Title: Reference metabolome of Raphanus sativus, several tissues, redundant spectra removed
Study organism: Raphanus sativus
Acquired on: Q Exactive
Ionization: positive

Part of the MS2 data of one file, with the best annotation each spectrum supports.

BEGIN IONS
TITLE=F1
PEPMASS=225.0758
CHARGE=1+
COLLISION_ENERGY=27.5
207.0653 100 C11H11O4+ (loss of H2O)
175.0391 76 C10H7O3+ (loss of CH6O2)
119.0495 60 C8H7O+ (loss of C3H6O4)
91.0548 56 C7H7+ benzyl/tropylium
147.0441 48 C9H7O2+ coumaroyl acylium
192.0418 26 C10H8O4+•
100.1126 15
154.1226 9
149.0235 8 C8H5O3+ (loss of C3H8O2)
55.0187 8
118.0415 6
84.0452 6
164.0469 6
149.0959 5
157.0395 5
132.0206 5
179.0706 4 C10H11O3+ (loss of CH2O2)
END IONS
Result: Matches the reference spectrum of Sinapic acid. Formula C11H12O5, ion [M+H]+, structure COc1cc(C=CC(=O)O)cc(OC)c1O.

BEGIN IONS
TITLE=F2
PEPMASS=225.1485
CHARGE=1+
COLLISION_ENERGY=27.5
95.0861 100 C7H11+ (loss of C6H10O3)
123.0807 36 C8H11O+ (loss of C5H10O2)
67.0551 21 C5H7+ (loss of C8H14O3)
149.0962 16 C10H13O+ (loss of C3H8O2)
105.0704 14 C8H9+ (loss of C5H12O3)
207.1380 11 C13H19O2+ (loss of H2O)
119.0858 11 C9H11+ (loss of C4H10O3)
107.0860 11 C8H11+ (loss of C5H10O3)
85.0654 8 C5H9O+ (loss of C8H12O2)
135.1171 8 C10H15+ (loss of C3H6O3)
83.0499 8 C5H7O+ (loss of C8H14O2)
121.1015 8 C9H13+ (loss of C4H8O3)
91.0549 8 C7H7+ (loss of C6H14O3)
99.0445 7
93.0704 7 C7H9+ (loss of C6H12O3)
113.0601 7
55.0551 7 C4H7+ (loss of C9H14O3)
81.0705 7 C6H9+ (loss of C7H12O3)
END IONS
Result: Level 3: related to the [M+H-H2O]+ ion of a known compound, CC(=O)CCCCC(=O)CCCCC(=O)O, with +CH2 (+14.0157 Da). 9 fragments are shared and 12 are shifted. Ion formula C13H21O3+. The scaffold is a hypothesis.

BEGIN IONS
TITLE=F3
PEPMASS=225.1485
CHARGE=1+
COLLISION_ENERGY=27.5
111.0808 100 C7H11O+ (loss of C6H10O2)
69.0707 84 C5H9+ (loss of C8H12O3)
225.1484 78 precursor
165.1275 66 C11H17O+ (loss of C2H4O2)
97.0653 42 C6H9O+ (loss of C7H12O2)
107.0859 31 C8H11+ (loss of C5H10O3)
115.0757 28 C6H11O2+ (loss of C7H10O)
81.0706 27 C6H9+ (loss of C7H12O3)
123.1171 26 C9H15+ (loss of C4H6O3)
95.0860 25 C7H11+ (loss of C6H10O3)
147.1169 25 C11H15+ (loss of C2H6O3)
69.0343 25 C4H5O+ (loss of C9H16O2)
121.1014 22 C9H13+ (loss of C4H8O3)
109.0652 22 C7H9O+ (loss of C6H12O2)
123.0807 21 C8H11O+ (loss of C5H10O2)
119.0858 18 C9H11+ (loss of C4H10O3)
93.0705 17 C7H9+ (loss of C6H12O3)
105.0703 15 C8H9+ (loss of C5H12O3)
END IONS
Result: Ion C13H21O3+, likely [M+H]+ of C13H20O3; structure open. (p = 0.97)

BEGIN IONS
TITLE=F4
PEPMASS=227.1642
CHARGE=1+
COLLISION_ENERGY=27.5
227.1635 100 precursor
71.0499 88 C4H7O+ (loss of C9H16O2)
209.1534 68 C13H21O2+ (loss of H2O)
97.0653 63 C6H9O+ (loss of C7H14O2)
81.0706 49 C6H9+ (loss of C7H14O3)
69.0707 47 C5H9+ (loss of C8H14O3)
93.0705 36 C7H9+ (loss of C6H14O3)
95.0861 34 C7H11+ (loss of C6H12O3)
55.0551 32 C4H7+ (loss of C9H16O3)
121.1014 30 C9H13+ (loss of C4H10O3)
67.0550 28 C5H7+ (loss of C8H16O3)
79.0549 28 C6H7+ (loss of C7H16O3)
97.1017 25 C7H13+ (loss of C6H10O3)
107.0859 21 C8H11+ (loss of C5H12O3)
139.1118 18 C9H15O+ (loss of C4H8O2)
131.0858 16 C10H11+ (loss of C3H12O3)
173.1326 13 C13H17+ (loss of 3 H2O)
100.1123 10
END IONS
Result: Ion formula C13H23O3+; adduct and structure open. (p = 1.00)

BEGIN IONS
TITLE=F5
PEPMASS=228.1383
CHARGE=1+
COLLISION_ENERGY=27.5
118.0655 100 C8H8N+ (loss of C7H10O)
228.1385 28 precursor
67.0551 25 C5H7+ (loss of C10H11NO)
130.0654 13 C9H8N+ (loss of C6H10O)
93.0705 11 C7H9+ (loss of C8H9NO)
117.0577 11 C8H7N+•
91.0549 10 C7H7+ (loss of C8H11NO)
210.1278 6 C15H16N+ (loss of H2O)
168.0809 6 C12H10N+ (loss of C3H8O)
55.0551 5 C4H7+ (loss of C11H11NO)
END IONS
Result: Ion C15H18NO+, likely [M+H]+ of C15H17NO; structure open. (p = 0.95).
Candidates for C15H17NO [M+H]+, with the chance of each: 2-(1H-indol-5-yl)bicyclo[2.2.1]heptan-2-ol, OC1(c2ccc3[nH]ccc3c2)CC2CCC1C2: 0.29; 2-(1H-indol-4-yl)bicyclo[2.2.1]heptan-2-ol, OC1(c2cccc3[nH]ccc23)CC2CCC1C2: 0.11; 4-(1H-indol-3-yl)cyclohexane-1-carbaldehyde, O=CC1CCC(c2c[nH]c3ccccc23)CC1: 0.08; O=C1CCCCCC1n1ccc2ccccc21 (in silico): 0.06; something else: 0.46

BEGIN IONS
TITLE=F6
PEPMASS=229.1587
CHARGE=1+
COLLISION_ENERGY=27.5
229.1591 100 precursor
157.1013 52 C12H13+ (loss of C4H8O)
129.0701 37 C10H9+ (loss of C6H12O)
145.1012 37 C11H13+ (loss of C5H8O)
185.1325 30 C14H17+ (loss of C2H4O)
67.0551 29 C5H7+ (loss of C11H14O)
211.1483 26 C16H19+ (loss of H2O)
131.0857 22 C10H11+ (loss of C6H10O)
109.1016 21 C8H13+ (loss of C8H8O)
81.0705 17 C6H9+ (loss of C10H12O)
183.1171 17 C14H15+ (loss of C2H6O)
169.1013 17 C13H13+ (loss of C3H8O)
159.1171 17 C12H15+ (loss of C4H6O)
117.0701 15 C9H9+ (loss of C7H12O)
141.0694 14 C11H9+ (loss of C5H12O)
91.0547 13 C7H7+ (loss of C9H14O)
173.1328 12 C13H17+ (loss of C3H4O)
55.0552 12 C4H7+ (loss of C12H14O)
END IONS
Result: Ion formula C16H21O+; adduct and structure open. (p = 1.00)

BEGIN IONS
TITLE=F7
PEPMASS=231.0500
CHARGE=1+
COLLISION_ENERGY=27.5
69.0343 100 C4H5O+ (loss of C5H6O6)
81.0342 47 C5H5O+ (loss of C4H6O6)
85.0291 47 C4H5O2+ (loss of C5H6O5)
99.0445 33 C5H7O2+ (loss of C4H4O5)
127.0391 27 C6H7O3+ (loss of C3H4O4)
87.0083 23 C3H3O3+ (loss of C6H8O4)
53.0395 19 C4H5+ (loss of C5H6O7)
109.0288 18 C6H5O2+ (loss of C3H6O5)
97.0289 14 C5H5O2+ (loss of C4H6O5)
71.0499 14 C4H7O+ (loss of C5H4O6)
57.0344 7 C3H5O+ (loss of C6H6O6)
69.0707 6 C5H9+ (loss of C4H2O7)
105.0703 5
213.0392 5 C9H9O6+ (loss of H2O)
143.0858 4
105.0187 4 C3H5O4+ (loss of C6H6O3)
END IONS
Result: Ion formula C9H11O7+; adduct and structure open. (p = 0.99).
Candidates, with the chance of each: O=C(O)CC(=O)OCC1OC(O)C(O)C(O)C1O as [M+H-2H2O]+: 0.44; O=C1CC(=O)OC2C(O)C(O)OC(CO1)C2O as [M+H-H2O]+: 0.05; something else: 0.51

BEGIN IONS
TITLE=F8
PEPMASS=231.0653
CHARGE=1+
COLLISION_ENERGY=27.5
216.0418 100 C12H8O4+•
231.0652 59 precursor
174.0313 6
END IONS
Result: Ion C13H11O4+, likely [M+H]+ of C13H10O4; structure open. (p = 0.99).
Candidates for C13H10O4 [M+H]+, with the chance of each: 1-(4-methoxyfuro[2,3-f][1]benzofuran-8-yl)ethanone, COc1c2ccoc2c(C(C)=O)c2ccoc12: 0.09; Coriandrin, COc1c2ccoc2cc2cc(C)oc(=O)c12: 0.08; Visnagin, COc1c2ccoc2cc2oc(C)cc(=O)c12: 0.05; something else: 0.78

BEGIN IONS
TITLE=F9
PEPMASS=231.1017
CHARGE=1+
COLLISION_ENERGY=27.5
189.0547 100 C11H9O3+ (loss of C3H6)
161.0598 24 C10H9O2+ (loss of C4H6O)
143.0493 19 C10H7O+ (loss of C4H8O2)
231.1016 16 precursor
115.0546 9 C9H7+ (loss of C5H8O3)
55.0551 6 C4H7+ (loss of C10H8O3)
177.0547 5 C10H9O3+ (loss of C4H6)
176.0470 5
END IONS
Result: Ion formula C14H15O3+; adduct and structure open. (p = 1.00)

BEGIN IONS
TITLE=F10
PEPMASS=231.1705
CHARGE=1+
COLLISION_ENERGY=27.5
72.0816 100 C4H10N+ (loss of C7H13NO3)
55.0551 11 C4H7+ (loss of C7H16N2O3)
86.0971 5 C5H12N+ (loss of C6H11NO3)
END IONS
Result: Ion C11H23N2O3+, likely [M+H]+ of C11H22N2O3; structure open. (p = 1.00).
Candidates for C11H22N2O3 [M+H]+, with the chance of each: Valylleucine, CC(C)CC(NC(=O)C(N)C(C)C)C(=O)O: 0.08; ValylIsoleucine, CCC(C)C(NC(=O)C(N)C(C)C)C(=O)O: 0.05; something else: 0.87

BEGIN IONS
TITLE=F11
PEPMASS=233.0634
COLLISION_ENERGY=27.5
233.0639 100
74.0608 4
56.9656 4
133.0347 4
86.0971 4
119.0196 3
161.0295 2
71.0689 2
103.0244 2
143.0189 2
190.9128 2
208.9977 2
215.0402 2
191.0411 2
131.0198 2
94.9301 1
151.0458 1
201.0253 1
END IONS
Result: Not annotated.

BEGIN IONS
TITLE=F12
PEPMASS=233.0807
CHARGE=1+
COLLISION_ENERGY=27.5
191.0339 100 C10H7O4+ (loss of C3H6)
233.0805 25 precursor
179.0340 7 C9H7O4+ (loss of C4H6)
133.0285 6 C8H5O2+ (loss of C5H8O2)
177.0548 6 C10H9O3+ (loss of C3H4O)
107.0495 6 C7H7O+ (loss of C6H6O3)
91.0548 5 C7H7+ (loss of C6H6O4)
215.0700 4 C13H11O3+ (loss of H2O)
END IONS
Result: Ion C13H13O4+, likely [M+H]+ of C13H12O4; structure open. (p = 0.70)

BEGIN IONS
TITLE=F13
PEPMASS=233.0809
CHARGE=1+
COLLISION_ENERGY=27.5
215.0703 100 C13H11O3+ (loss of H2O)
233.0809 59 precursor
187.0755 53 C12H11O2+ (loss of CH2O2)
129.0701 20 C10H9+ (loss of C3H4O4)
200.0469 16 C12H8O3+•
159.0806 15 C11H11O+ (loss of C2H2O3)
128.0622 12 C10H8+•
172.0519 11 C11H8O2+•
131.0857 5 C10H11+ (loss of C3H2O4)
144.0571 5
END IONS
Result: Ion C13H13O4+, likely [M+H]+ of C13H12O4; structure open. (p = 0.94).
Candidates for C13H12O4 [M+H]+, with the chance of each: Dihydrocoriandrin, COc1c2c(cc3occc13)CC(C)OC2=O: 0.26; something else: 0.74

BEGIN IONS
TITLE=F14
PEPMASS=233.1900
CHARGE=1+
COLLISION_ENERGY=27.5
233.1900 100 precursor
93.0705 83 C7H9+ (loss of C9H16O)
79.0550 74 C6H7+ (loss of C10H18O)
215.1796 69 C16H23+ (loss of H2O)
135.1170 54 C10H15+ (loss of C6H10O)
81.0706 50 C6H9+ (loss of C10H16O)
121.1015 49 C9H13+ (loss of C7H12O)
107.0860 48 C8H11+ (loss of C8H14O)
67.0551 40 C5H7+ (loss of C11H18O)
91.0548 37 C7H7+ (loss of C9H18O)
95.0861 33 C7H11+ (loss of C9H14O)
131.0857 31 C10H11+ (loss of C6H14O)
149.1326 30 C11H17+ (loss of C5H8O)
145.1013 29 C11H13+ (loss of C5H12O)
105.0704 28 C8H9+ (loss of C8H16O)
133.1013 26 C10H13+ (loss of C6H12O)
159.1170 22 C12H15+ (loss of C4H10O)
119.0859 21 C9H11+ (loss of C7H14O)
END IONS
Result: Ion formula C16H25O+; adduct and structure open. (p = 1.00)

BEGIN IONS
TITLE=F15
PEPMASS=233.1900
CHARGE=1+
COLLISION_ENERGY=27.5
233.1901 100 precursor
93.0705 66 C7H9+ (loss of C9H16O)
215.1796 65 C16H23+ (loss of H2O)
79.0550 59 C6H7+ (loss of C10H18O)
135.1170 48 C10H15+ (loss of C6H10O)
121.1015 40 C9H13+ (loss of C7H12O)
107.0860 39 C8H11+ (loss of C8H14O)
81.0706 39 C6H9+ (loss of C10H16O)
67.0551 34 C5H7+ (loss of C11H18O)
91.0548 32 C7H7+ (loss of C9H18O)
133.1014 25 C10H13+ (loss of C6H12O)
131.0857 25 C10H11+ (loss of C6H14O)
149.1326 24 C11H17+ (loss of C5H8O)
95.0862 24 C7H11+ (loss of C9H14O)
145.1013 23 C11H13+ (loss of C5H12O)
159.1170 21 C12H15+ (loss of C4H10O)
105.0703 21 C8H9+ (loss of C8H16O)
119.0859 20 C9H11+ (loss of C7H14O)
END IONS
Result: Ion formula C16H25O+; adduct and structure open. (p = 1.00)

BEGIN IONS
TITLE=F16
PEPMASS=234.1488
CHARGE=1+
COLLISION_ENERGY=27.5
234.1488 100 precursor
176.0707 27 C10H10NO2+ (loss of C4H10)
190.0862 11 C11H12NO2+ (loss of C3H8)
204.1020 9 C12H14NO2+ (loss of C2H6)
191.0942 2
END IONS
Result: Ion formula C14H20NO2+; adduct and structure open. (p = 0.99)

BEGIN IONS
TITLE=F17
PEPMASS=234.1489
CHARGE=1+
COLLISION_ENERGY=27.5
234.1497 100 precursor
134.0966 93 C9H12N+ (loss of C5H8O2)
136.0620 12
118.0655 11 C8H8N+ (loss of C6H12O2)
119.0733 10 C8H9N+•
59.0501 6 C3H7O+ (loss of C11H13NO)
END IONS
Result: Ion formula C14H20NO2+; adduct and structure open. (p = 0.92)

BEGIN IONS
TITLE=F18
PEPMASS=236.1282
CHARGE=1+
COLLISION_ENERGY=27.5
190.1228 100 C12H16NO+ (loss of CH2O2)
119.0733 56 C8H9N+•
236.1281 21 precursor
172.1121 14 C12H14N+ (loss of CH2O2 + H2O)
91.0548 12 C7H7+ (loss of C6H11NO3)
120.0812 11 C8H10N+ (loss of C5H8O3)
70.0660 9 C4H8N+ (loss of C9H10O3)
103.0547 7 C8H7+ (loss of C5H11NO3)
118.0655 6 C8H8N+ (loss of C5H10O3)
87.0686 6
END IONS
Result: Ion C13H18NO3+, likely [M+H]+ of C13H17NO3; structure open. (p = 0.98).
Candidates for C13H17NO3 [M+H]+, with the chance of each: CC(=O)C(C)NC(Cc1ccccc1)C(=O)O (in silico): 0.19; something else: 0.81

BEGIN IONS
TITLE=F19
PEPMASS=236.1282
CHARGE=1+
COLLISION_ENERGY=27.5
192.1020 100 C11H14NO2+ (loss of C2H4O)
236.1282 63 precursor
174.0915 58 C11H12NO+ (loss of C2H6O2)
176.0707 12 C10H10NO2+ (loss of C3H8O)
86.0971 7 C5H12N+ (loss of C8H6O3)
120.0810 6 C8H10N+ (loss of C5H8O3)
134.0965 6 C9H12N+ (loss of C4H6O3)
84.0814 5 C5H10N+ (loss of C8H8O3)
91.0548 5 C7H7+ (loss of C6H11NO3)
147.0443 5 C9H7O2+ (loss of C4H11NO)
118.0654 4 C8H8N+ (loss of C5H10O3)
174.1265 4
END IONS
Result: Ion C13H18NO3+, likely [M+H]+ of C13H17NO3; structure open. (p = 0.84)

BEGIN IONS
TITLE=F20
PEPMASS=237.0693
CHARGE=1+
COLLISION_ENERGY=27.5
160.0759 100 C10H10NO+ (loss of CH3NOS)
147.0680 21 C9H9NO+•
130.0653 12 C9H8N+ (loss of C2H5NO2S)
204.0482 11
132.0446 11 C8H6NO+ (loss of C3H7NOS)
132.0810 10 C9H10N+ (loss of C2H3NO2S)
145.0524 9
203.0398 6
186.0790 6
END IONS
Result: Ion C11H13N2O2S+, likely [M+H]+ of C11H12N2O2S; structure open. (p = 0.99)

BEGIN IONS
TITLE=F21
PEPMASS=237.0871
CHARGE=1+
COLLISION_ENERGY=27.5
146.0602 100 C9H8NO+ (loss of C2H5NO3)
136.0758 73 C8H10NO+ (loss of C3H3NO3)
174.0551 56 C10H8NO2+ (loss of CH5NO2)
118.0655 51 C8H8N+ (loss of C3H5NO4)
192.0657 50 C10H10NO3+ (loss of CH3NO)
94.0657 42 C6H8N+ (loss of C5H5NO4)
150.0551 23 C8H8NO2+ from *C(=O)c1ccccc1NC=O
120.0447 20 C7H6NO+ from *c1ccccc1NC=O
202.0500 19 C11H8NO3+ (loss of H2O + NH3)
220.0606 16 C11H10NO4+ (loss of NH3)
99.0082 13 C4H3O3+ (loss of C7H10N2O)
132.0445 12 C8H6NO+ (loss of C3H7NO3)
164.0707 11 C9H10NO2+ from *CC(=O)c1ccccc1NC=O
104.0499 9 C7H6N+ (loss of C4H7NO4)
120.0811 8
74.0245 8 C2H4NO2+ (loss of C9H9NO2)
91.0548 6 C7H7+ (loss of C4H6N2O4)
237.0887 5 precursor
END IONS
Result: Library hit: Formylkynurenine; C11H12N2O4; [M+H]+; C(N)(CC(=O)c1ccccc1NC=O)C(=O)O.

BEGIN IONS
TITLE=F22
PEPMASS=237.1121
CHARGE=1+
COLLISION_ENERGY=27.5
148.0520 100 C9H8O2+•
131.0493 79 C9H7O+ (loss of C4H10O3)
163.0754 49 C10H11O2+ (loss of C3H6O2)
103.0547 33 C8H7+ (loss of C5H10O4)
130.0415 15 C9H6O+•
161.0600 14 C10H9O2+ (loss of C3H8O2)
162.0674 9
57.0344 9 C3H5O+ (loss of C10H12O3)
105.0705 7 C8H9+ (loss of C5H8O4)
91.0548 7 C7H7+ (loss of C6H10O4)
133.0651 6 C9H9O+ (loss of C4H8O3)
147.0443 5 C9H7O2+ (loss of C4H10O2)
192.0655 5
86.0971 5
102.0468 5
120.0813 4
END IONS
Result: Ion formula C13H17O4+; adduct and structure open. (p = 1.00)

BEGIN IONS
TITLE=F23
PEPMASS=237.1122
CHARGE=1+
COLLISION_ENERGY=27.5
148.0520 100 C9H8O2+•
131.0493 82 C9H7O+ (loss of C4H10O3)
163.0755 59 C10H11O2+ (loss of C3H6O2)
103.0547 33 C8H7+ (loss of C5H10O4)
130.0417 16 C9H6O+•
161.0598 16 C10H9O2+ (loss of C3H8O2)
162.0676 9
57.0344 9 C3H5O+ (loss of C10H12O3)
133.0649 8 C9H9O+ (loss of C4H8O3)
105.0705 7 C8H9+ (loss of C5H8O4)
91.0549 5 C7H7+ (loss of C6H10O4)
102.0469 5
160.0761 4
147.0441 4 C9H7O2+ (loss of C4H10O2)
END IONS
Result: Ion formula C13H17O4+; adduct and structure open. (p = 1.00)

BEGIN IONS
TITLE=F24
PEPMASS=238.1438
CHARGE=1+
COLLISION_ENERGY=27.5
120.0811 100 C8H10N+ (loss of C5H10O3)
174.1280 79 C12H16N+ (loss of CH2O2 + H2O)
192.1383 69 C12H18NO+ (loss of CH2O2)
238.1448 62 precursor
220.1342 25 C13H18NO2+ (loss of H2O)
72.0815 16 C4H10N+ (loss of C9H10O3)
55.0552 16 C4H7+ (loss of C9H13NO3)
84.0815 14 C5H10N+ (loss of C8H10O3)
103.0546 13 C8H7+ (loss of C5H13NO3)
136.0620 12
117.0702 12 C9H9+ (loss of C4H11NO3)
105.0704 12 C8H9+ (loss of C5H11NO3)
73.0657 9 C4H9O+ (loss of C9H11NO2)
81.0342 9 C5H5O+ (loss of C8H15NO2)
70.0659 9 C4H8N+ (loss of C9H12O3)
91.0549 9 C7H7+ (loss of C6H13NO3)
166.0691 9
86.0970 8 C5H12N+ (loss of C8H8O3)
END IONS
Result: Ion C13H20NO3+, likely [M+H]+ of C13H19NO3; structure open. (p = 0.97).
Candidates for C13H19NO3 [M+H]+, with the chance of each: CC(O)C(C)NC(Cc1ccccc1)C(=O)O (in silico): 0.16; something else: 0.84

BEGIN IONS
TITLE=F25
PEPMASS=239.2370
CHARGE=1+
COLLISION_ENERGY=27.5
57.0708 100 C4H9+ (loss of C12H22O)
95.0861 72 C7H11+ (loss of C9H20O)
71.0864 62 C5H11+ (loss of C11H20O)
81.0706 53 C6H9+ (loss of C10H22O)
67.0551 50 C5H7+ (loss of C11H24O)
85.1019 29 C6H13+ (loss of C10H18O)
83.0863 27 C6H11+ (loss of C10H20O)
109.1017 26 C8H13+ (loss of C8H18O)
69.0707 25 C5H9+ (loss of C11H22O)
55.0551 23 C4H7+ (loss of C12H24O)
97.1017 13 C7H13+ (loss of C9H18O)
123.1172 8 C9H15+ (loss of C7H16O)
79.0549 5 C6H7+ (loss of C10H24O)
END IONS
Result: Ion formula C16H31O+; adduct and structure open. (p = 1.00)

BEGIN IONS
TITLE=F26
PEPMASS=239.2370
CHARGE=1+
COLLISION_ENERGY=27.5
57.0708 100 C4H9+ (loss of C12H22O)
95.0861 73 C7H11+ (loss of C9H20O)
71.0863 62 C5H11+ (loss of C11H20O)
81.0706 52 C6H9+ (loss of C10H22O)
67.0551 50 C5H7+ (loss of C11H24O)
85.1019 30 C6H13+ (loss of C10H18O)
109.1016 27 C8H13+ (loss of C8H18O)
83.0862 26 C6H11+ (loss of C10H20O)
69.0707 24 C5H9+ (loss of C11H22O)
55.0551 22 C4H7+ (loss of C12H24O)
97.1017 14 C7H13+ (loss of C9H18O)
123.1171 7 C9H15+ (loss of C7H16O)
79.0548 4 C6H7+ (loss of C10H24O)
END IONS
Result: Ion formula C16H31O+; adduct and structure open. (p = 1.00)

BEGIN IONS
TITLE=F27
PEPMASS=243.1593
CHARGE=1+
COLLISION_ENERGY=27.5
81.0706 100 C6H9+ (loss of C7H14O4)
67.0551 99 C5H7+ (loss of C8H16O4)
243.1591 75 precursor
91.0548 71 C7H7+ (loss of C6H16O4)
133.1013 55 C10H13+ (loss of C3H10O4)
105.0703 47 C8H9+ (loss of C5H14O4)
109.1016 44 C8H13+ (loss of C5H10O4)
57.0344 42 C3H5O+ (loss of C10H18O3)
79.0550 42 C6H7+ (loss of C7H16O4)
71.0499 40 C4H7O+ (loss of C9H16O3)
107.0860 32 C8H11+ (loss of C5H12O4)
151.1119 30 C10H15O+ (loss of C3H8O3)
197.1108 27
85.0654 26 C5H9O+ (loss of C8H14O3)
93.0705 21 C7H9+ (loss of C6H14O4)
55.0551 19 C4H7+ (loss of C9H16O4)
69.0707 18 C5H9+ (loss of C8H14O4)
95.0861 13 C7H11+ (loss of C6H12O4)
END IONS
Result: Ion formula C13H23O4+; adduct and structure open. (p = 1.00).
Candidates for C13H22O4 [M+H]+, with the chance of each: O=C(CCCCCCCC1CO1)OCC1CO1 (in silico): 0.08; something else: 0.92

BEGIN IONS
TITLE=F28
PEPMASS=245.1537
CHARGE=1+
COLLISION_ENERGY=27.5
245.1537 100 precursor
119.0858 62 C9H11+ (loss of C7H10O2)
199.1482 44 C15H19+ (loss of CH2O2)
91.0548 36 C7H7+ (loss of C9H14O2)
227.1431 30 C16H19O+ (loss of H2O)
69.0707 25 C5H9+ (loss of C11H12O2)
147.0804 23 C10H11O+ (loss of C6H10O)
143.0856 23 C11H11+ (loss of C5H10O2)
157.1013 22 C12H13+ (loss of C4H8O2)
105.0703 21 C8H9+ (loss of C8H12O2)
131.0855 20 C10H11+ (loss of C6H10O2)
81.0706 17 C6H9+ (loss of C10H12O2)
129.0700 17 C10H9+ (loss of C6H12O2)
79.0549 17 C6H7+ (loss of C10H14O2)
93.0704 16 C7H9+ (loss of C9H12O2)
179.0704 14
55.0187 13 C3H3O+ (loss of C13H18O)
97.0652 13 C6H9O+ (loss of C10H12O)
END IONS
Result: Ion formula C16H21O2+; adduct and structure open. (p = 0.99)

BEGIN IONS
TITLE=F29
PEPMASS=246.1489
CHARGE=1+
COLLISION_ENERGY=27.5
246.1490 100 precursor
188.0708 27 C11H10NO2+ (loss of C4H10)
202.0863 12 C12H12NO2+ (loss of C3H8)
216.1021 8 C13H14NO2+ (loss of C2H6)
203.0939 2
159.0920 1
END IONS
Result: Ion C15H20NO2+, likely [M+H]+ of C15H19NO2; structure open. (p = 0.96)
